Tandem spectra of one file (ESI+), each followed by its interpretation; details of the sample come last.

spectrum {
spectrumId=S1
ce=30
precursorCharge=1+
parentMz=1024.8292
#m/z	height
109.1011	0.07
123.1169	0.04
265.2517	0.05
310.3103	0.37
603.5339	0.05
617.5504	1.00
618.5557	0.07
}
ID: C60H115NO9P+; most likely C60H114NO9P as [M+H]+. No structure assigned. Class: Glycerophospholipids. Estimated probability 0.97. RT = 1206 s.
Candidates for C60H114NO9P [M+H]+, with the chance of each: 0.06 CCCCCCCCC=CCCCCCCCC(=O)OC(COC(=O)CCCCCCCC=CCCCCCCCCC)COP(=O)(O)OCCNC(=O)CCCCCCCCCCCCCCCCC (in silico) | 0.05 CCCCCCCCC=CCCCCCCCC(=O)OCC(COP(=O)(O)OCCNC(=O)CCCCCCCCCCCCCCCCC)OC(=O)CCCCCCCC=CCCCCCCCCC (in silico) | 0.89 not listed
Peaks: 109.1011 C8H13+ | 123.1169 C9H15+ | 265.2517 C18H33O+ | 310.3103 C20H40NO+ | 603.5339 C39H71O4+ | 617.5504 C40H73O4+

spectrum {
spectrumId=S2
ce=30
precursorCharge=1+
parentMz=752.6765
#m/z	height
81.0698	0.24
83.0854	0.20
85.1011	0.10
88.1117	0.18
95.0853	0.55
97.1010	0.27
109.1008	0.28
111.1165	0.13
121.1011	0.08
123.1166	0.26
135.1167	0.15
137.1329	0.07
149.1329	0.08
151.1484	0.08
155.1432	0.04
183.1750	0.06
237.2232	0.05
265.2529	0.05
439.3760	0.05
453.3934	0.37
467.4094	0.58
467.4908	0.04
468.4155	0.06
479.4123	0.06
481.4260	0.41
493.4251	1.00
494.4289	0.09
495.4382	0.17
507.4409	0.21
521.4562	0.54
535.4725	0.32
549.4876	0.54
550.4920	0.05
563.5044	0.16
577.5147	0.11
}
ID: Composition C46H90NO6+; not identified further. Class: Glycerolipids. Estimated probability 1.00. RT = 1206 s.
Peaks: 81.0698 C6H9+ | 83.0854 C6H11+ | 85.1011 C6H13+ | 95.0853 C7H11+ | 97.1010 C7H13+ | 109.1008 C8H13+ | 111.1165 C8H15+ | 121.1011 C9H13+ | 123.1166 C9H15+ | 135.1167 C10H15+ | 137.1329 C10H17+ | 149.1329 C11H17+ | 151.1484 C11H19+ | 155.1432 C10H19O+ | 265.2529 C18H33O+ | 453.3934 C28H53O4+ | 467.4094 C29H55O4+ | 493.4251 C31H57O4+ | 507.4409 C32H59O4+ | 521.4562 C33H61O4+ | 535.4725 C34H63O4+ | 549.4876 C35H65O4+

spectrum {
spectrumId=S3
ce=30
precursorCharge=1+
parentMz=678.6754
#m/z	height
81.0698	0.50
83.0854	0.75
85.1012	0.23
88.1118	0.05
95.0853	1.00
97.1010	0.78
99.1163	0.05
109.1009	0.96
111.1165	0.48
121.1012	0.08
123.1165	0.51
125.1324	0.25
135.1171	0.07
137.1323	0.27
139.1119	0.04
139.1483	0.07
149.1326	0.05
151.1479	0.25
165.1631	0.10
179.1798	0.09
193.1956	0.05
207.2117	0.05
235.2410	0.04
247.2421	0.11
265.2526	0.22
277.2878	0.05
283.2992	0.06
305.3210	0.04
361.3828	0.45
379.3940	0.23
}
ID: Composition C44H88NO3+; not identified further. Estimated probability 1.00. RT = 1208 s.
Peaks: 81.0698 C6H9+ | 83.0854 C6H11+ | 85.1012 C6H13+ | 95.0853 C7H11+ | 97.1010 C7H13+ | 99.1163 C7H15+ | 109.1009 C8H13+ | 111.1165 C8H15+ | 121.1012 C9H13+ | 123.1165 C9H15+ | 125.1324 C9H17+ | 135.1171 C10H15+ | 137.1323 C10H17+ | 139.1119 C9H15O+ | 139.1483 C10H19+ | 149.1326 C11H17+ | 151.1479 C11H19+ | 165.1631 C12H21+ | 179.1798 C13H23+ | 193.1956 C14H25+ | 235.2410 C17H31+ | 247.2421 C18H31+ | 265.2526 C18H33O+ | 277.2878 C20H37+ | 283.2992 C19H39O+ | 361.3828 C26H49+

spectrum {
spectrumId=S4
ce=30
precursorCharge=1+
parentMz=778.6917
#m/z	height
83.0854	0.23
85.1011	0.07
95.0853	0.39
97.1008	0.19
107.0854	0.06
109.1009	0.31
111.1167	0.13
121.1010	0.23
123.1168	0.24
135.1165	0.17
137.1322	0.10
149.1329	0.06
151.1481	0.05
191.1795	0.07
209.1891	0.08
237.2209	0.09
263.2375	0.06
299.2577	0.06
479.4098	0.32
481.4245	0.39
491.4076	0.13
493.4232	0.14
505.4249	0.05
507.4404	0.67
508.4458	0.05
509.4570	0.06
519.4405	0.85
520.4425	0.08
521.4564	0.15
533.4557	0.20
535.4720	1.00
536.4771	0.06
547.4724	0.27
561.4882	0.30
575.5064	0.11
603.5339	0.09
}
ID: triacylglycerol; TG 45:2; C48H88O6; [M+NH4]+. Only the total of carbons and double bonds is known. RT = 1211 s.
Peaks: 83.0854 C6H11+ | 85.1011 C6H13+ | 95.0853 C7H11+ | 97.1008 C7H13+ | 107.0854 C8H11+ | 109.1009 C8H13+ | 111.1167 C8H15+ | 121.1010 C9H13+ | 123.1168 C9H15+ | 135.1165 C10H15+ | 137.1322 C10H17+ | 149.1329 C11H17+ | 151.1481 C11H19+ | 191.1795 C14H23+ | 209.1891 C14H25O+ | 237.2209 C16H29O+ | 299.2577 C18H35O3+ | 479.4098 C30H55O4+ | 481.4245 C30H57O4+ | 491.4076 C31H55O4+ | 493.4232 C31H57O4+ | 505.4249 C32H57O4+ | 507.4404 C32H59O4+ | 509.4570 C32H61O4+ | 519.4405 C33H59O4+ | 521.4564 C33H61O4+ | 533.4557 C34H61O4+ | 535.4720 C34H63O4+ | 547.4724 C35H63O4+ | 561.4882 C36H65O4+ | 603.5339 C39H71O4+ (C9H21NO2 lost)

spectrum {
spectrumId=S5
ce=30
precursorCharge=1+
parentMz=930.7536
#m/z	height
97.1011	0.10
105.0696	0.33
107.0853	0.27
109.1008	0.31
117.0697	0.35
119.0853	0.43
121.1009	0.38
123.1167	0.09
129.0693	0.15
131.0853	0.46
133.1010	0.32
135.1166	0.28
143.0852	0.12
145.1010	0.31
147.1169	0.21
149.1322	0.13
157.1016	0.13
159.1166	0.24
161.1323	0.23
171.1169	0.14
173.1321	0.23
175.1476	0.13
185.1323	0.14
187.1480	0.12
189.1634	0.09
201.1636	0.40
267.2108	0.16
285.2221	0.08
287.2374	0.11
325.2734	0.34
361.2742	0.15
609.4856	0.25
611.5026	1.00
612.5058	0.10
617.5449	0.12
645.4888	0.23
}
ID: Lipid: TG 57:10 (C60H96O6, [M+NH4]+). Sum composition; the individual chains are not resolved. RT = 1211 s.
Peaks: 97.1011 C7H13+ | 105.0696 C8H9+ | 107.0853 C8H11+ | 109.1008 C8H13+ | 117.0697 C9H9+ | 119.0853 C9H11+ | 121.1009 C9H13+ | 123.1167 C9H15+ | 129.0693 C10H9+ | 131.0853 C10H11+ | 133.1010 C10H13+ | 135.1166 C10H15+ | 143.0852 C11H11+ | 145.1010 C11H13+ | 147.1169 C11H15+ | 149.1322 C11H17+ | 157.1016 C12H13+ | 159.1166 C12H15+ | 161.1323 C12H17+ | 171.1169 C13H15+ | 173.1321 C13H17+ | 175.1476 C13H19+ | 185.1323 C14H17+ | 187.1480 C14H19+ | 189.1634 C14H21+ | 201.1636 C15H21+ | 267.2108 C20H27+ | 287.2374 C20H31O+ | 325.2734 C20H37O3+ | 609.4856 C40H65O4+ | 611.5026 C40H67O4+

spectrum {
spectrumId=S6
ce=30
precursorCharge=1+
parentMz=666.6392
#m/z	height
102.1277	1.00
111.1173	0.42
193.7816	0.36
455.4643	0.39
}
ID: Composition C42H84NO4+; not identified further. Estimated probability 0.94. RT = 1211 s.
Peaks: 102.1277 C6H16N+ | 111.1173 C8H15+

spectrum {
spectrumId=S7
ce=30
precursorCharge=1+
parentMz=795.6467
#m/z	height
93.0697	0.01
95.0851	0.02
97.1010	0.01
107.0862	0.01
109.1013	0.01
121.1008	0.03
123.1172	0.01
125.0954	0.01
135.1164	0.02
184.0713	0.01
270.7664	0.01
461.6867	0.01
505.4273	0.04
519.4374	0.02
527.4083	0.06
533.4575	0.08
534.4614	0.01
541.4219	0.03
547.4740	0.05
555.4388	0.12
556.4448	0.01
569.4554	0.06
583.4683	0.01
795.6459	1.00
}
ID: C49H88NaO6+; most likely C49H88O6 as [M+Na]+. No structure assigned. Class: Glycerolipids. Estimated probability 0.98. RT = 1212 s.
Peaks: 93.0697 C7H9+ | 95.0851 C7H11+ | 97.1010 C7H13+ | 107.0862 C8H11+ | 109.1013 C8H13+ | 121.1008 C9H13+ | 123.1172 C9H15+ | 125.0954 C8H13O+ | 135.1164 C10H15+ | 519.4374 C31H60NaO4+ | 527.4083 C34H55O4+ | 541.4219 C33H58NaO4+ | 569.4554 C37H61O4+ | 583.4683 C36H64NaO4+ | 795.6459 C49H88NaO6+ precursor

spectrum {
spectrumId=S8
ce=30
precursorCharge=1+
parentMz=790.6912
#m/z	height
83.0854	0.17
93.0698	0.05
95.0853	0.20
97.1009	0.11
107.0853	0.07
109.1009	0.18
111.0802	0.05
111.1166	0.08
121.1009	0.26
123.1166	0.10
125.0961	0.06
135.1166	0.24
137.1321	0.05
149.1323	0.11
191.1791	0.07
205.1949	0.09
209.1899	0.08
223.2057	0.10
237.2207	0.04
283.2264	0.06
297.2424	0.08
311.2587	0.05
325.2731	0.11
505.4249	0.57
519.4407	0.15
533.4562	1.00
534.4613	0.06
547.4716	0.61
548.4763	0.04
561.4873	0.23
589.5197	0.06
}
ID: Level 3: TG 46:3 | C49H88O6 | [M+NH4]+. Sum composition; the individual chains are not resolved. RT = 1212 s.
Peaks: 83.0854 C6H11+ | 93.0698 C7H9+ | 95.0853 C7H11+ | 97.1009 C7H13+ | 107.0853 C8H11+ | 109.1009 C8H13+ | 111.0802 C7H11O+ | 111.1166 C8H15+ | 121.1009 C9H13+ | 123.1166 C9H15+ | 125.0961 C8H13O+ | 135.1166 C10H15+ | 137.1321 C10H17+ | 149.1323 C11H17+ | 191.1791 C14H23+ | 205.1949 C15H25+ | 209.1899 C14H25O+ | 223.2057 C15H27O+ | 237.2207 C16H29O+ | 283.2264 C17H31O3+ | 297.2424 C18H33O3+ | 325.2731 C20H37O3+ | 505.4249 C32H57O4+ | 519.4407 C33H59O4+ | 533.4562 C34H61O4+ | 547.4716 C35H63O4+ | 561.4873 C36H65O4+ | 589.5197 C38H69O4+

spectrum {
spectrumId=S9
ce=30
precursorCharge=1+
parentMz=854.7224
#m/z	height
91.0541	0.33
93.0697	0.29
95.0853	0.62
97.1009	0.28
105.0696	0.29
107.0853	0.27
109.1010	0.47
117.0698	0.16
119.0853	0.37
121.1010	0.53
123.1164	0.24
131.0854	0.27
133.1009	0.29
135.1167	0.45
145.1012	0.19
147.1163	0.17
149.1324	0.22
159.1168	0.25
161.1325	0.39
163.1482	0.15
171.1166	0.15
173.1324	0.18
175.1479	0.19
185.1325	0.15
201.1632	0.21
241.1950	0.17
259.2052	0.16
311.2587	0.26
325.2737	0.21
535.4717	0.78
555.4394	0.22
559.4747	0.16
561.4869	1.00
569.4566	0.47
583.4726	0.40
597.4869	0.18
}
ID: Lipid: TG 51:6 (C54H92O6, [M+NH4]+). RT = 1212 s.
Peaks: 91.0541 C7H7+ | 93.0697 C7H9+ | 95.0853 C7H11+ | 97.1009 C7H13+ | 105.0696 C8H9+ | 107.0853 C8H11+ | 109.1010 C8H13+ | 117.0698 C9H9+ | 119.0853 C9H11+ | 121.1010 C9H13+ | 123.1164 C9H15+ | 131.0854 C10H11+ | 133.1009 C10H13+ | 135.1167 C10H15+ | 145.1012 C11H13+ | 147.1163 C11H15+ | 149.1324 C11H17+ | 159.1168 C12H15+ | 161.1325 C12H17+ | 163.1482 C12H19+ | 171.1166 C13H15+ | 173.1324 C13H17+ | 175.1479 C13H19+ | 185.1325 C14H17+ | 201.1632 C15H21+ | 241.1950 C18H25+ | 259.2052 C18H27O+ | 325.2737 C20H37O3+ | 535.4717 C34H63O4+ | 555.4394 C36H59O4+ | 561.4869 C36H65O4+ | 569.4566 C37H61O4+ | 583.4726 C38H63O4+ | 597.4869 C39H65O4+

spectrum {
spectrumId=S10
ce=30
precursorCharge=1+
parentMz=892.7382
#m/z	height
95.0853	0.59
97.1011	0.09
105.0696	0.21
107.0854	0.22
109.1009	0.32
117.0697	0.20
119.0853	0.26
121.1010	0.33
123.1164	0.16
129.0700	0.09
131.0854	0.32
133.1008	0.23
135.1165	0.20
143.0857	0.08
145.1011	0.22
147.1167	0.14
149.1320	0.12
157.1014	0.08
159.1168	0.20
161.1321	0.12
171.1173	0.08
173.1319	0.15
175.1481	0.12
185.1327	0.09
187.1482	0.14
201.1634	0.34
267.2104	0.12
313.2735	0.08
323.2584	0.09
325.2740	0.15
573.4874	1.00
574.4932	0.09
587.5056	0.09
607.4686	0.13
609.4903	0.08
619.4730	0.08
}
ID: triacylglycerol; TG 54:8; C57H94O6; [M+NH4]+. RT = 1212 s.
Peaks: 95.0853 C7H11+ | 97.1011 C7H13+ | 105.0696 C8H9+ | 107.0854 C8H11+ | 109.1009 C8H13+ | 117.0697 C9H9+ | 119.0853 C9H11+ | 121.1010 C9H13+ | 123.1164 C9H15+ | 129.0700 C10H9+ | 131.0854 C10H11+ | 133.1008 C10H13+ | 135.1165 C10H15+ | 143.0857 C11H11+ | 145.1011 C11H13+ | 147.1167 C11H15+ | 149.1320 C11H17+ | 157.1014 C12H13+ | 159.1168 C12H15+ | 161.1321 C12H17+ | 171.1173 C13H15+ | 173.1319 C13H17+ | 175.1481 C13H19+ | 185.1327 C14H17+ | 187.1482 C14H19+ | 201.1634 C15H21+ | 267.2104 C20H27+ | 313.2735 C19H37O3+ | 323.2584 C20H35O3+ | 325.2740 C20H37O3+ | 573.4874 C37H65O4+

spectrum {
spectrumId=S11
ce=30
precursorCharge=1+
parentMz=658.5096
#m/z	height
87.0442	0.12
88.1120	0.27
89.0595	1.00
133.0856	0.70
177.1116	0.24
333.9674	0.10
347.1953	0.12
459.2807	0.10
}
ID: Composition C33H72NO11+; not identified further. Class: Organooxygen compounds. Estimated probability 0.97. RT = 1213 s.
Peaks: 87.0442 C4H7O2+ | 89.0595 C4H9O2+ | 133.0856 C6H13O3+ | 177.1116 C8H17O4+

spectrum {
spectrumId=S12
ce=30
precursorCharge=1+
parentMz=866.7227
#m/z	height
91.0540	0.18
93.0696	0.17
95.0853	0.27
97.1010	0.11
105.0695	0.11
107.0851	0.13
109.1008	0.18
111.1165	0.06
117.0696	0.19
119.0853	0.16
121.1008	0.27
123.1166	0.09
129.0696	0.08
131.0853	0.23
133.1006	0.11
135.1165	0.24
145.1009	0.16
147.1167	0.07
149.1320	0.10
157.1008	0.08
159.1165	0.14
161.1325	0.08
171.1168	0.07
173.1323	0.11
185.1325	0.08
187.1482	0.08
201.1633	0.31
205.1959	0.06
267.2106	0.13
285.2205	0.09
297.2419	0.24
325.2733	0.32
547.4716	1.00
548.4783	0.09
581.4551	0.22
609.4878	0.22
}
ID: Lipid: TG 52:7 (C55H92O6, [M+NH4]+). Sum composition; the individual chains are not resolved. RT = 1214 s.
Peaks: 91.0540 C7H7+ | 93.0696 C7H9+ | 95.0853 C7H11+ | 97.1010 C7H13+ | 105.0695 C8H9+ | 107.0851 C8H11+ | 109.1008 C8H13+ | 111.1165 C8H15+ | 117.0696 C9H9+ | 119.0853 C9H11+ | 121.1008 C9H13+ | 123.1166 C9H15+ | 129.0696 C10H9+ | 131.0853 C10H11+ | 133.1006 C10H13+ | 135.1165 C10H15+ | 145.1009 C11H13+ | 147.1167 C11H15+ | 149.1320 C11H17+ | 157.1008 C12H13+ | 159.1165 C12H15+ | 161.1325 C12H17+ | 171.1168 C13H15+ | 173.1323 C13H17+ | 185.1325 C14H17+ | 187.1482 C14H19+ | 201.1633 C15H21+ | 267.2106 C20H27+ | 285.2205 C20H29O+ | 297.2419 C18H33O3+ | 325.2733 C20H37O3+ | 547.4716 C35H63O4+ | 581.4551 C38H61O4+ | 609.4878 C40H65O4+

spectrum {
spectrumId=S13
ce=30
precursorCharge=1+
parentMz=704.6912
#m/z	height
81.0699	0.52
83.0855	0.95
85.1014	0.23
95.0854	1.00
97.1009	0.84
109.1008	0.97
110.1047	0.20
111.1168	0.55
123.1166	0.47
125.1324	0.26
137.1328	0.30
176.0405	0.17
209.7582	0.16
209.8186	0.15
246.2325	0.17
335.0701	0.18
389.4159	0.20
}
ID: Composition C46H90NO3+; not identified further. Estimated probability 0.96. RT = 1214 s.
Peaks: 81.0699 C6H9+ | 83.0855 C6H11+ | 85.1014 C6H13+ | 95.0854 C7H11+ | 97.1009 C7H13+ | 109.1008 C8H13+ | 111.1168 C8H15+ | 123.1166 C9H15+ | 125.1324 C9H17+ | 137.1328 C10H17+

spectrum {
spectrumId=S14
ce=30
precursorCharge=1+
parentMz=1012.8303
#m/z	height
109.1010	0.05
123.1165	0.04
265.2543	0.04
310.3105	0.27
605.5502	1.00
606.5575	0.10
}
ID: C59H115NO9P+; most likely C59H114NO9P as [M+H]+. No structure assigned. Class: Glycerophospholipids. Estimated probability 0.95. RT = 1214 s.
Candidates for C59H114NO9P [M+H]+, with the chance of each: 0.45 CCCCCCCCC=CCCCCCCCC(=O)OC(COC(=O)CCCCCCCCCCCCCCCCC)COP(=O)(O)OCCNC(=O)CCCCCCCCCCCCCCCCC | 0.03 CCCCCCCCC=CCCCCCCCCCCCCCCCC(=O)OC(COC(=O)CCCCCCCCC)COP(=O)(O)OCCNC(=O)CCCCCCCCCCCCCCCCC | 0.52 not listed
Peaks: 109.1010 C8H13+ | 123.1165 C9H15+ | 310.3105 C20H40NO+ | 605.5502 C39H73O4+ | 606.5575 C35H77NO4P+

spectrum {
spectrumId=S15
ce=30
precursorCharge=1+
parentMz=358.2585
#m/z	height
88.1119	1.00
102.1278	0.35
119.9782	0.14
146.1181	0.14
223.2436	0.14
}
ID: Composition C19H36NO5+; not identified further. Estimated probability 0.93. RT = 1215 s.
Peaks: 88.1119 C5H14N+ | 102.1278 C6H16N+ | 146.1181 C7H16NO2+

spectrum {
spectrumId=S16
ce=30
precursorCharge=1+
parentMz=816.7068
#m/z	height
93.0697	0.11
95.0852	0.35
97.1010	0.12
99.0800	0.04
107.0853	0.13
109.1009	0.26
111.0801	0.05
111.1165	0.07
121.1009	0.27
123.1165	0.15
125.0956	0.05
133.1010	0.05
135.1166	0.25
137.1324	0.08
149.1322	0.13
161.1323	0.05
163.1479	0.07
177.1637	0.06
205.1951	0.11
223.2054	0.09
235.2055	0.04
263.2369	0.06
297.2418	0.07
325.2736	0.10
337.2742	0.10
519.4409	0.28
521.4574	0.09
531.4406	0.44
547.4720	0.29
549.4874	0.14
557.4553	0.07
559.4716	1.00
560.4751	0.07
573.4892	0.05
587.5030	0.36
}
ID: Level 3: TG 48:4 | C51H90O6 | [M+NH4]+. Sum composition; the individual chains are not resolved. RT = 1215 s.
Peaks: 93.0697 C7H9+ | 95.0852 C7H11+ | 97.1010 C7H13+ | 99.0800 C6H11O+ | 107.0853 C8H11+ | 109.1009 C8H13+ | 111.0801 C7H11O+ | 111.1165 C8H15+ | 121.1009 C9H13+ | 123.1165 C9H15+ | 125.0956 C8H13O+ | 133.1010 C10H13+ | 135.1166 C10H15+ | 137.1324 C10H17+ | 149.1322 C11H17+ | 161.1323 C12H17+ | 163.1479 C12H19+ | 177.1637 C13H21+ | 205.1951 C15H25+ | 223.2054 C15H27O+ | 235.2055 C16H27O+ | 263.2369 C18H31O+ | 297.2418 C18H33O3+ | 325.2736 C20H37O3+ | 519.4409 C33H59O4+ | 531.4406 C34H59O4+ | 547.4720 C35H63O4+ | 549.4874 C35H65O4+ | 557.4553 C36H61O4+ | 559.4716 C36H63O4+ | 587.5030 C38H67O4+

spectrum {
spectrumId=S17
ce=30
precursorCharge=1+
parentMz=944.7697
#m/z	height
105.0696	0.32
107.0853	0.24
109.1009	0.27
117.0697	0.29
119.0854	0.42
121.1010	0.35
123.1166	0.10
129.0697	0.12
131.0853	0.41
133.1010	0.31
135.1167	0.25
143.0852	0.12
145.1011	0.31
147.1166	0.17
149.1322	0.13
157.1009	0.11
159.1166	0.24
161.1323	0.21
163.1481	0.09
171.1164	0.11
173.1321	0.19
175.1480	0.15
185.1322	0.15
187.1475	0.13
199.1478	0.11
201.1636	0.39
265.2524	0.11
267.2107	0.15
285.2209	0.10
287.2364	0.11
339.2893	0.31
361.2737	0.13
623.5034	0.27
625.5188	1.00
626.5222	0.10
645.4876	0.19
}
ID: [M+NH4]+ of TG 58:10, C61H98O6 (rule-based lipid annotation). Only the total of carbons and double bonds is known. RT = 1217 s.
Peaks: 105.0696 C8H9+ | 107.0853 C8H11+ | 109.1009 C8H13+ | 117.0697 C9H9+ | 119.0854 C9H11+ | 121.1010 C9H13+ | 123.1166 C9H15+ | 129.0697 C10H9+ | 131.0853 C10H11+ | 133.1010 C10H13+ | 135.1167 C10H15+ | 143.0852 C11H11+ | 145.1011 C11H13+ | 147.1166 C11H15+ | 149.1322 C11H17+ | 157.1009 C12H13+ | 159.1166 C12H15+ | 161.1323 C12H17+ | 163.1481 C12H19+ | 171.1164 C13H15+ | 173.1321 C13H17+ | 175.1480 C13H19+ | 185.1322 C14H17+ | 187.1475 C14H19+ | 199.1478 C15H19+ | 201.1636 C15H21+ | 265.2524 C18H33O+ | 267.2107 C20H27+ | 285.2209 C20H29O+ | 287.2364 C20H31O+ | 339.2893 C21H39O3+ | 361.2737 C23H37O3+ | 623.5034 C41H67O4+ | 625.5188 C41H69O4+ | 645.4876 C43H65O4+

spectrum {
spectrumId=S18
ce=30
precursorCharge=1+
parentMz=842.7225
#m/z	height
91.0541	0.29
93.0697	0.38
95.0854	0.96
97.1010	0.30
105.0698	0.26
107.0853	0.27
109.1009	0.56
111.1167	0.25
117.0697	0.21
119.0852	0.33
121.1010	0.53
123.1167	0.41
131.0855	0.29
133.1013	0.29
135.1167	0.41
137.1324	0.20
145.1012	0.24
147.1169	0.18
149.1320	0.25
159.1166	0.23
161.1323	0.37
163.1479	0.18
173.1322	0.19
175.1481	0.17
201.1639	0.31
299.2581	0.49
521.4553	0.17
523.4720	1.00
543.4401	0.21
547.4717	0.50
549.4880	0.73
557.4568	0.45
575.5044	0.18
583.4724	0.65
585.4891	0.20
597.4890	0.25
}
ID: Level 3: TG 50:5 | C53H92O6 | [M+NH4]+. RT = 1217 s.
Peaks: 91.0541 C7H7+ | 93.0697 C7H9+ | 95.0854 C7H11+ | 97.1010 C7H13+ | 105.0698 C8H9+ | 107.0853 C8H11+ | 109.1009 C8H13+ | 111.1167 C8H15+ | 117.0697 C9H9+ | 119.0852 C9H11+ | 121.1010 C9H13+ | 123.1167 C9H15+ | 131.0855 C10H11+ | 133.1013 C10H13+ | 135.1167 C10H15+ | 137.1324 C10H17+ | 145.1012 C11H13+ | 147.1169 C11H15+ | 149.1320 C11H17+ | 159.1166 C12H15+ | 161.1323 C12H17+ | 163.1479 C12H19+ | 173.1322 C13H17+ | 175.1481 C13H19+ | 201.1639 C15H21+ | 299.2581 C18H35O3+ | 521.4553 C33H61O4+ | 523.4720 C33H63O4+ | 543.4401 C35H59O4+ | 547.4717 C35H63O4+ | 549.4880 C35H65O4+ | 557.4568 C36H61O4+ | 583.4724 C38H63O4+

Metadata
Source: Caenorhabditis elegans
Mass spectrometer: Thermo Orbitrap ID-X Tribrid
Method: positive mode lipidomics, C18
Material: whole worms (day 1 adults)
Genotype: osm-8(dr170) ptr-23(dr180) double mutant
Medium: NGM plates with OP50, 51 mM NaCl
Time: day 1 adult
Sample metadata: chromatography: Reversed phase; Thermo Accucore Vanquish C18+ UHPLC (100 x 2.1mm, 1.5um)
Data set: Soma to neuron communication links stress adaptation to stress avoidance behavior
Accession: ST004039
